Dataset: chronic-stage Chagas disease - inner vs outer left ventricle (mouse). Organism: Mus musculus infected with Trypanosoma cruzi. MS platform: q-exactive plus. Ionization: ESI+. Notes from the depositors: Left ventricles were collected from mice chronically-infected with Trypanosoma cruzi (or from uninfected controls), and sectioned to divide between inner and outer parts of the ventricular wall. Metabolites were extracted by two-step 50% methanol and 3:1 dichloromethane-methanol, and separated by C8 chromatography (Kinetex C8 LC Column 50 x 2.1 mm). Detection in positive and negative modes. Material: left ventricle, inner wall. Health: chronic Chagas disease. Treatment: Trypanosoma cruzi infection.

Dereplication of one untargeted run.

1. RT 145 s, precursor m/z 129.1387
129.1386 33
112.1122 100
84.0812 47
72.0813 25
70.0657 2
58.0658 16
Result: Likely formula C7H16N2 ([M+H]+, ion C7H17N2+). Likely class: Organonitrogen compounds.
Structure candidates for C7H16N2 [M+H]+, most likely first: 0.23 3-pyrrolidin-1-ylpropan-1-amine, NCCCN1CCCC1; 0.77 none of these
Fragment ions: 129.1386 precursor; 112.1122 C7H14N+ (loss of NH3); 84.0812 C5H10N+ (loss of C2H7N); 72.0813 C4H10N+ (loss of C3H7N); 58.0658 C3H8N+ (loss of C4H9N)

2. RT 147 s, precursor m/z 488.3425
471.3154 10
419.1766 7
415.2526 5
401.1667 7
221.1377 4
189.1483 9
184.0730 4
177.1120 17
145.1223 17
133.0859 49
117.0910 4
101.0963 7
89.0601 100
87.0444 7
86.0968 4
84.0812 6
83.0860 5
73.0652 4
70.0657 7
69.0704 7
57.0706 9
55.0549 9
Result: The ion is C22H50NO10+. Likely class: Organooxygen compounds.
Fragment ions: 471.3154 C22H47O10+ (loss of NH3); 415.2526 C18H39O10+ (loss of C4H11N); 189.1483 C10H21O3+; 145.1223 C8H17O2+; 117.0910 C6H13O2+; 101.0963 C6H13O+; 89.0601 C4H9O2+; 87.0444 C4H7O2+; 83.0860 C6H11+; 73.0652 C4H9O+; 69.0704 C5H9+; 57.0706 C4H9+; 55.0549 C4H7+

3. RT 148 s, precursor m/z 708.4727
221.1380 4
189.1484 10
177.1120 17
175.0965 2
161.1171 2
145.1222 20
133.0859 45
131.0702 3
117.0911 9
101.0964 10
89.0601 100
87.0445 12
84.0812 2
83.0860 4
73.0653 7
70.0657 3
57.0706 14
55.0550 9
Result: Likely formula C32H66O15 ([M+NH4]+, ion C32H70NO15+). Likely class: Organooxygen compounds.
Structure candidates for C32H66O15 [M+NH4]+, most likely first: 0.44 CCCCOCCOCCOCCOCCOCCOCCOCCOCCOCCOCCOCCOCCOCCOCCO; 0.03 CCCCC(O)COCCOCCOCCOCCOCCOCCOCCOCCOCCOCCOCCOCCOCCO (in silico); 0.53 none of these
Fragment ions: 189.1484 C10H21O3+; 145.1222 C8H17O2+; 117.0911 C6H13O2+; 101.0964 C6H13O+; 89.0601 C4H9O2+; 87.0445 C4H7O2+; 73.0653 C4H9O+; 57.0706 C4H9+; 55.0550 C4H7+

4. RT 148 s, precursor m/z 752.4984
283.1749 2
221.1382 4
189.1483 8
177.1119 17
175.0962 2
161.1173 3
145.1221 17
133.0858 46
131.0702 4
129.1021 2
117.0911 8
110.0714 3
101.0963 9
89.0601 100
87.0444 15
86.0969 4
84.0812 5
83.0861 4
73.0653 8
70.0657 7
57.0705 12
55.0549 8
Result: Likely formula C34H70O16 ([M+NH4]+, ion C34H74NO16+). Likely class: Organooxygen compounds.
Structure candidates for C34H70O16 [M+NH4]+, most likely first: 0.48 CCCCOCCOCCOCCOCCOCCOCCOCCOCCOCCOCCOCCOCCOCCOCCOCCO; 0.05 CC(C)COCCOCCOCCOCCOCCOCCOCCOCCOCCOCCOCCOCCOCCOCCOCCO; 0.47 none of these
Fragment ions: 189.1483 C10H21O3+; 145.1221 C8H17O2+; 117.0911 C6H13O2+; 101.0963 C6H13O+; 89.0601 C4H9O2+; 87.0444 C4H7O2+; 73.0653 C4H9O+; 57.0705 C4H9+; 55.0549 C4H7+

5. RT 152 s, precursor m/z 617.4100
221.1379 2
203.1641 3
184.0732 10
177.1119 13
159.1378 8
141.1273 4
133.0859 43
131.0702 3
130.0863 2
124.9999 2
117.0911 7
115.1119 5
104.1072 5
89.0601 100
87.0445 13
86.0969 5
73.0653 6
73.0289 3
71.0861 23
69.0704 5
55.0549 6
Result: The ion is C29H61O13+. Likely class: Organooxygen compounds.
Fragment ions: 184.0732 C9H12O4+•; 159.1378 C9H19O2+; 117.0911 C6H13O2+; 115.1119 C7H15O+; 89.0601 C4H9O2+; 87.0445 C4H7O2+; 73.0653 C4H9O+; 71.0861 C5H11+; 69.0704 C5H9+; 55.0549 C4H7+

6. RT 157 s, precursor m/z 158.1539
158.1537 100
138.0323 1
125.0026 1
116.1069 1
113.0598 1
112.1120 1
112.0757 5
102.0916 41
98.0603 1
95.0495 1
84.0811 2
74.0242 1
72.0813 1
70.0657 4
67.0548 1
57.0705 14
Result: Likely formula C9H19NO ([M+H]+, ion C9H20NO+).
Structure candidates for C9H19NO [M+H]+, most likely first: 0.10 N,N-dibutylformamide, CCCCN(C=O)CCCC; 0.04 N-(2-methylpropyl)pentanamide, CCCCC(=O)NCC(C)C; 0.86 none of these
Fragment ions: 158.1537 precursor; 102.0916 C5H12NO+ (loss of C4H8); 84.0811 C5H10N+ (loss of C4H10O); 70.0657 C4H8N+ (loss of C5H12O); 57.0705 C4H9+

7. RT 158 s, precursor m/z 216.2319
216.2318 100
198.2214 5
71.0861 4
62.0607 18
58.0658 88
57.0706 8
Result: The ion is C13H30NO+.
Fragment ions: 216.2318 precursor; 198.2214 C13H28N+ (loss of H2O); 71.0861 C5H11+; 62.0607 C2H8NO+; 58.0658 C3H8N+; 57.0706 C4H9+

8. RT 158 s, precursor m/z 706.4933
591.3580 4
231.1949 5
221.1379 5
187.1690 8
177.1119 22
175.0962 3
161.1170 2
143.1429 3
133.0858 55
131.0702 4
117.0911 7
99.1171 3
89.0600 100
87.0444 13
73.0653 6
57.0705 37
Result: Likely formula C33H68O14 ([M+NH4]+, ion C33H72NO14+).
Structure candidates for C33H68O14 [M+NH4]+, most likely first: 0.19 CCCCCCCOCCOCCOCCOCCOCCOCCOCCOCCOCCOCCOCCOCCOCCO (in silico); 0.81 none of these
Fragment ions: 231.1949 C13H27O3+; 221.1379 C10H21O5+; 187.1690 C11H23O2+; 117.0911 C6H13O2+; 89.0600 C4H9O2+; 87.0444 C4H7O2+; 73.0653 C4H9O+; 57.0705 C4H9+

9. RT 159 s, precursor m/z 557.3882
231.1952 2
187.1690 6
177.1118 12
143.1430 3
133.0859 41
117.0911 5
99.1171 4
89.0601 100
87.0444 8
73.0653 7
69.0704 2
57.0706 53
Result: The ion is C27H57O11+. Likely class: Organooxygen compounds.
Fragment ions: 187.1690 C11H23O2+; 117.0911 C6H13O2+; 99.1171 C7H15+; 89.0601 C4H9O2+; 87.0444 C4H7O2+; 73.0653 C4H9O+; 57.0706 C4H9+

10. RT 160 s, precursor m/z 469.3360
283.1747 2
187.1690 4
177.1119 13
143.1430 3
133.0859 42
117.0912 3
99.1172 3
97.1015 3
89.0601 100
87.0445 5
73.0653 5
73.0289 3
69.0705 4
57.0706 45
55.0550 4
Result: The ion is C23H49O9+.
Fragment ions: 187.1690 C11H23O2+; 89.0601 C4H9O2+; 87.0445 C4H7O2+; 73.0653 C4H9O+; 57.0706 C4H9+

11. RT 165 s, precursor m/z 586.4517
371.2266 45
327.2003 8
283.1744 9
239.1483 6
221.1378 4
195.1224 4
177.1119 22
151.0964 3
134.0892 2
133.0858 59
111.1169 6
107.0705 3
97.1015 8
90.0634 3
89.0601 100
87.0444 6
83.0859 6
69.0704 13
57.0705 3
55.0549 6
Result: Likely formula C29H60O10 ([M+NH4]+, ion C29H64NO10+).
Fragment ions: 371.2266 C16H35O9+; 327.2003 C14H31O8+; 283.1744 C12H27O7+; 239.1483 C10H23O6+; 221.1378 C10H21O5+; 195.1224 C8H19O5+; 111.1169 C8H15+; 97.1015 C7H13+; 89.0601 C4H9O2+; 87.0444 C4H7O2+; 83.0859 C6H11+; 69.0704 C5H9+; 55.0549 C4H7+

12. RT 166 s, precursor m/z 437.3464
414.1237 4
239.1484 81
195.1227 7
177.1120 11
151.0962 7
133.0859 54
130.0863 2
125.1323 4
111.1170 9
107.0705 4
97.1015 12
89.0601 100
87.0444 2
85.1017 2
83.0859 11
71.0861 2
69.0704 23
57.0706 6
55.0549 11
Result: The ion is C23H49O7+. Possibly formed in the source.
Fragment ions: 239.1484 C10H23O6+; 195.1227 C8H19O5+; 151.0962 C6H15O4+; 111.1170 C8H15+; 107.0705 C4H11O3+; 97.1015 C7H13+; 89.0601 C4H9O2+; 83.0859 C6H11+; 69.0704 C5H9+; 57.0706 C4H9+; 55.0549 C4H7+

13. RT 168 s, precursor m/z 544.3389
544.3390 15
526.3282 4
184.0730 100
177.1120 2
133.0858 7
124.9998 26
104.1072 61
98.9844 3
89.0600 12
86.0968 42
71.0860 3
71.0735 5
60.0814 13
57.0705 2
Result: The ion is C26H52NNaO7P+. Likely class: Glycerophospholipids. Another ion of the same compound would help confirm this.
Fragment ions: 544.3390 precursor; 526.3282 C26H50NNaO6P+ (loss of H2O); 104.1072 C5H14NO+; 86.0968 C5H12N+; 60.0814 C3H10N+

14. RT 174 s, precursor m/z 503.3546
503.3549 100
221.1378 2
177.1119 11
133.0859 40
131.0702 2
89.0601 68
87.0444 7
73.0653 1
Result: Likely formula C25H52O8 ([M+Na]+, ion C25H52NaO8+). Likely class: Organooxygen compounds. Another ion of the same compound would help confirm this.
Fragment ions: 503.3549 precursor; 89.0601 C4H9O2+; 87.0444 C4H7O2+

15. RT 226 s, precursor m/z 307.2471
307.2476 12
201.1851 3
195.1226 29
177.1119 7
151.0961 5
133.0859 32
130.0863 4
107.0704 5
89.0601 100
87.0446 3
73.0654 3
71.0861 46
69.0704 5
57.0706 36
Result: The ion is C16H35O5+. Likely class: Organooxygen compounds.
Fragment ions: 307.2476 precursor; 195.1226 C8H19O5+; 151.0961 C6H15O4+; 107.0704 C4H11O3+; 89.0601 C4H9O2+; 71.0861 C5H11+; 69.0704 C5H9+; 57.0706 C4H9+

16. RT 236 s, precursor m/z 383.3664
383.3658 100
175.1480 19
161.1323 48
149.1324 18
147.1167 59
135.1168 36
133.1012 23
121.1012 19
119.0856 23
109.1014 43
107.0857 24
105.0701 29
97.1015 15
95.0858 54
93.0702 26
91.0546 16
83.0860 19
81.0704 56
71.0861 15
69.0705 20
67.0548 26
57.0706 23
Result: The ion is C28H47+. Likely class: Steroids and steroid derivatives.
Structure candidates, most likely first: 0.26 Campesterol, CC(C)C(C)CCC(C)C1CCC2C3CC=C4CC(O)CCC4(C)C3CCC12C as [M+H-H2O]+; 0.04 6alpha-hydroxycampestanol, CC(C)C(C)CCC(C)C1CCC2C3CC(O)C4CC(O)CCC4(C)C3CCC12C as [M+H-2H2O]+; 0.70 none of these
Fragment ions: 383.3658 precursor; 175.1480 C13H19+; 161.1323 C12H17+; 149.1324 C11H17+; 147.1167 C11H15+; 135.1168 C10H15+; 121.1012 C9H13+; 119.0856 C9H11+; 109.1014 C8H13+; 107.0857 C8H11+; 105.0701 C8H9+; 97.1015 C7H13+; 95.0858 C7H11+; 93.0702 C7H9+; 91.0546 C7H7+; 83.0860 C6H11+; 81.0704 C6H9+; 71.0861 C5H11+; 69.0705 C5H9+; 67.0548 C5H7+; 57.0706 C4H9+

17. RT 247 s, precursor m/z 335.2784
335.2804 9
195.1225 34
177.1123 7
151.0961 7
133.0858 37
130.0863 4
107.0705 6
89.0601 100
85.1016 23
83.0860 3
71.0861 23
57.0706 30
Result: The ion is C18H39O5+. Likely class: Organooxygen compounds.
Fragment ions: 335.2804 precursor; 195.1225 C8H19O5+; 151.0961 C6H15O4+; 107.0705 C4H11O3+; 85.1016 C6H13+; 71.0861 C5H11+; 57.0706 C4H9+

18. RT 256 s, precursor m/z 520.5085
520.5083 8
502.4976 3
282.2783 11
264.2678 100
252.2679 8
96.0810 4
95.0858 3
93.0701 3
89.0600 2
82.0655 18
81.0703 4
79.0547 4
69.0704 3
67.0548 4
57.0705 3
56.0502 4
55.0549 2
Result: Level 3: Cer 18:1;O2/16:0 | C34H67NO3 | [M+H-H2O]+. Double-bond positions are not determined.
Fragment ions: 520.5083 precursor; 264.2678 C18H34N+; 252.2679 C17H34N+; 96.0810 C6H10N+; 82.0655 C5H8N+; 67.0548 C5H7+

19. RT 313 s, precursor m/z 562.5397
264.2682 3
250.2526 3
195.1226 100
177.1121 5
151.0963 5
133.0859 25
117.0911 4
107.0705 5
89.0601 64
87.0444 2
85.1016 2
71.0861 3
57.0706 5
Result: Not annotated.

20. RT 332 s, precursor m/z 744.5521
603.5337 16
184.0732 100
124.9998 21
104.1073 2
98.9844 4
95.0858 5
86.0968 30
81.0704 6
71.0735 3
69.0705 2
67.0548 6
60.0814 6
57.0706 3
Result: The ion is C41H79NO8P+. Likely class: Glycerophospholipids.
Fragment ions: 603.5337 C39H71O4+; 184.0732 C5H15NO4P+; 124.9998 C2H6O4P+; 95.0858 C7H11+; 86.0968 C5H12N+; 81.0704 C6H9+; 67.0548 C5H7+; 60.0814 C3H10N+
